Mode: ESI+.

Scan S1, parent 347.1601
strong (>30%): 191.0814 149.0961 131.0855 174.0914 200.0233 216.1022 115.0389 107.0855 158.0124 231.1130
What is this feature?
Ion formula probably C18H23N2O5+. RT 241 s.
Peak assignments: m/z 107.0855 C8H11+ | m/z 115.0389 C5H7O3+ | m/z 131.0855 C10H11+ | m/z 149.0961 C10H13O+ | m/z 174.0914 C11H12NO+ | m/z 191.0814 C10H11N2O2+ | m/z 216.1022 C13H14NO2+ | m/z 231.1130 C13H15N2O2+

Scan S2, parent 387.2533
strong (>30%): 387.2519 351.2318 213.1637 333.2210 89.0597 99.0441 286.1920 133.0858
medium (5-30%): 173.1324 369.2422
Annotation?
Composition C24H35O4+; not identified further. Likely class: Steroids and steroid derivatives. RT 248 s.
Peak assignments: m/z 99.0441 C5H7O2+ | m/z 173.1324 C13H17+ | m/z 213.1637 C16H21+ | m/z 286.1920 C19H26O2+• | m/z 333.2210 C24H29O+ | m/z 351.2318 C24H31O2+ | m/z 369.2422 C24H33O3+ | m/z 387.2519 C24H35O4+ precursor

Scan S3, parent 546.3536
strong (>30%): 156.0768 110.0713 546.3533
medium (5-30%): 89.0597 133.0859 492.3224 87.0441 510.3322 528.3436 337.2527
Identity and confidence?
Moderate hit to His-CA, CC(CCC(=O)NC(Cc1c[nH]cn1)C(=O)O)C1CCC2C3C(O)CC4CC(O)CCC4(C)C3CC(O)C12C; C30H47N3O6 as [M+H]+. The formula is firmer than the structure. Alternative with the same formula: His-bMCA (CC(CCC(=O)NC(Cc1c[nH]cn1)C(=O)O)C1CCC2C3C(O)C(O)C4CC(O)CCC4(C)C3CCC12C). RT 249 s.
Peak assignments: m/z 110.0713 C5H8N3+ | m/z 156.0768 C6H10N3O2+ | m/z 337.2527 C24H33O+ | m/z 492.3224 C30H42N3O3+ | m/z 510.3322 C30H44N3O4+ | m/z 528.3436 C30H46N3O5+ | m/z 546.3533 C30H48N3O6+ precursor

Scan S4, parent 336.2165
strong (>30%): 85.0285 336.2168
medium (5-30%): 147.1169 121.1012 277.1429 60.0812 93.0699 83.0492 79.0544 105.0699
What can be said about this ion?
Composition C19H30NO4+; not identified further. RT 250 s.
Peak assignments: m/z 60.0812 C3H10N+ | m/z 79.0544 C6H7+ | m/z 83.0492 C5H7O+ | m/z 85.0285 C4H5O2+ | m/z 93.0699 C7H9+ | m/z 105.0699 C8H9+ | m/z 121.1012 C9H13+ | m/z 147.1169 C11H15+ | m/z 277.1429 C16H21O4+ | m/z 336.2168 C19H30NO4+ precursor

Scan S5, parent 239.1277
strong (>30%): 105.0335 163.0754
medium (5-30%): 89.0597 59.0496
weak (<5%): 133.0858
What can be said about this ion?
Likely formula C13H18O4 ([M+H]+, ion C13H19O4+). RT 253 s.
Candidates for C13H18O4 [M+H]+, with the chance of each: 14% 2-[2-(2-methoxyethoxy)ethoxy]-1-phenylethanone, COCCOCCOCC(=O)c1ccccc1 | 9% 1-(2-hydroxypropoxy)propan-2-yl benzoate, CC(O)COCC(C)OC(=O)c1ccccc1 | 77% other
Peak assignments: m/z 59.0496 C3H7O+ | m/z 89.0597 C4H9O2+ | m/z 105.0335 C7H5O+ | m/z 163.0754 C10H11O2+

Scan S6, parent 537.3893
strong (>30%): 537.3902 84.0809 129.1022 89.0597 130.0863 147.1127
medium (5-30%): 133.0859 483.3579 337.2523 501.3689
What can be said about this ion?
Level 3: C30H52N2O6 | [M+H]+ | Lys-CA or isomer | CC(CCC(=O)NC(CCCCN)C(=O)O)C1CCC2C3C(O)CC4CC(O)CCC4(C)C3CC(O)C12C Alternative with the same formula: Lys-bMCA (CC(CCC(=O)NC(CCCCN)C(=O)O)C1CCC2C3C(O)C(O)C4CC(O)CCC4(C)C3CCC12C). RT 253 s.
Peak assignments: m/z 84.0809 C5H10N+ | m/z 129.1022 C6H13N2O+ | m/z 130.0863 C6H12NO2+ | m/z 147.1127 C6H15N2O2+ | m/z 483.3579 C30H47N2O3+ | m/z 501.3689 C30H49N2O4+ | m/z 537.3902 C30H53N2O6+ precursor

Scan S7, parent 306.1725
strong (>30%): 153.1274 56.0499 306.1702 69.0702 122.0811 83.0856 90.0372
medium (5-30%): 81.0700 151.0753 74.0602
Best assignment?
Likely formula C14H27NO4S ([M+H]+, ion C14H28NO4S+). Likely class: Carboxylic acids and derivatives. RT 254 s.
Peak assignments: m/z 56.0499 C3H6N+ | m/z 69.0702 C5H9+ | m/z 74.0602 C3H8NO+ | m/z 81.0700 C6H9+ | m/z 83.0856 C6H11+ | m/z 90.0372 C3H8NS+ | m/z 122.0811 C4H12NO3+ | m/z 151.0753 C9H11O2+ | m/z 153.1274 C10H17O+ | m/z 306.1702 C14H28NO4S+ precursor

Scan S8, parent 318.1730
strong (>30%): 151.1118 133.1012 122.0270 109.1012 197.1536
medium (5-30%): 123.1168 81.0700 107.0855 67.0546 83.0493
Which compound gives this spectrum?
Likely formula C15H27NO4S ([M+H]+, ion C15H28NO4S+). RT 258 s.
Peak assignments: m/z 67.0546 C5H7+ | m/z 81.0700 C6H9+ | m/z 83.0493 C5H7O+ | m/z 107.0855 C8H11+ | m/z 109.1012 C8H13+ | m/z 122.0270 C3H8NO2S+ | m/z 123.1168 C9H15+ | m/z 151.1118 C10H15O+ | m/z 197.1536 C12H21O2+

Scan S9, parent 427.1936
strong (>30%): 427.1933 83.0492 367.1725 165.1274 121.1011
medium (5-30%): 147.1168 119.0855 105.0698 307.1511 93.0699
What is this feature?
Likely formula C19H32O9 ([M+Na]+, ion C19H32NaO9+). Likely class: Carboxylic acids and derivatives. RT 261 s.
Peak assignments: m/z 83.0492 C5H7O+ | m/z 93.0699 C7H9+ | m/z 105.0698 C8H9+ | m/z 119.0855 C9H11+ | m/z 121.1011 C9H13+ | m/z 147.1168 C11H15+ | m/z 165.1274 C11H17O+ | m/z 307.1511 C15H24NaO5+ | m/z 367.1725 C17H28NaO7+ | m/z 427.1933 C19H32NaO9+ precursor

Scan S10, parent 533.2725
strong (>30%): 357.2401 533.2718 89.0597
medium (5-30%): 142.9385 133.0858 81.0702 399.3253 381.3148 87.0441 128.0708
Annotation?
Likely formula C27H42O9 ([M+Na]+, ion C27H42NaO9+). RT 261 s.
Peak assignments: m/z 81.0702 C6H9+ | m/z 87.0441 C4H7O2+ | m/z 89.0597 C4H9O2+ | m/z 357.2401 C21H34NaO3+ | m/z 533.2718 C27H42NaO9+ precursor

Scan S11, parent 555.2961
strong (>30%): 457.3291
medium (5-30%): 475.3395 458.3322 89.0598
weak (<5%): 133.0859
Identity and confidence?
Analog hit: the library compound | CC(CCC(CCO)OS(=O)(=O)O)C1CCC2C3C(O)CC4CC(O)CCC4(C)C3CC(O)C12C | [M+Na]+ | delta +14.0157 | +CH2. 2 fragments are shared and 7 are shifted. That gives C27H48O8S ([M+Na]+). The formula is firmer than the structure. RT 265 s.
Peak assignments: m/z 457.3291 C27H46NaO4+ | m/z 475.3395 C27H48NaO5+

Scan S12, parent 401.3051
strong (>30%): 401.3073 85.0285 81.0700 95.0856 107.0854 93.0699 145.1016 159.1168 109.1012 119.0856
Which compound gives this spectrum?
Composition C26H41O3+; not identified further. Likely class: Steroids and steroid derivatives. RT 266 s.
Peak assignments: m/z 81.0700 C6H9+ | m/z 85.0285 C4H5O2+ | m/z 93.0699 C7H9+ | m/z 95.0856 C7H11+ | m/z 107.0854 C8H11+ | m/z 109.1012 C8H13+ | m/z 119.0856 C9H11+ | m/z 145.1016 C11H13+ | m/z 159.1168 C12H15+ | m/z 401.3073 C26H41O3+ precursor

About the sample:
Organism: Homo sapiens
Acquired on: Q Exactive
Study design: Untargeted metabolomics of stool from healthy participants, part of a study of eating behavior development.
Material: stool
Method: C18 RP-UHPLC, Q Exactive, positive mode
Clinical group: healthy
Extract: ethanol-water (9:1)
Dataset: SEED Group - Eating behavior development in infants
